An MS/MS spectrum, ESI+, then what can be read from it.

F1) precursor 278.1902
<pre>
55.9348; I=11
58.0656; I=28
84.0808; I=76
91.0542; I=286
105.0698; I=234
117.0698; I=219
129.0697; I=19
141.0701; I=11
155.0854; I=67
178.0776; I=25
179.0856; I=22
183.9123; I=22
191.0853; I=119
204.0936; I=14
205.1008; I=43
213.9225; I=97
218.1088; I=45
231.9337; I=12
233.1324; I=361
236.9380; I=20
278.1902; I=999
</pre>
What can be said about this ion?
Level 2: Amitriptyline | C20H23N | [M+H]+ | CN(C)CCC=C1c2ccccc2CCc2ccccc21 Isomers are not excluded. Compound class: Benzenoids > Dibenzocycloheptenes. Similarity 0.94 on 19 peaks. tR 7.1 min.
Annotated peaks: 58.0656 = C3H8N+ dimethyliminium | 84.0808 = C5H10N+ | 91.0542 = C7H7+ benzyl/tropylium | 105.0698 = C8H9+ | 117.0698 = C9H9+ | 129.0697 = C10H9+ | 141.0701 = C11H9+ | 155.0854 = C12H11+ | 179.0856 = C14H11+ loss of C6H13N | 191.0853 = C15H11+ loss of C5H13N | 205.1008 = C16H13+ from *C=C1c2ccccc2CCc2ccccc21 | 218.1088 = C17H14+• | 233.1324 = C18H17+ loss of C2H7N | 278.1902 = C20H24N+ precursor

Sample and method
Acquired on: Q Exactive
Study design: Three Paenibacillus species were grown in spent coffee grounds and sampled over an 8-day incubation. Uninoculated coffee grounds and culture medium blanks serve as controls to see how each bacterium changes the coffee metabolome.
Method: C18 positive mode Q Exactive
Run type: pooled QC
Title: Paenibacillus in spent coffee grounds
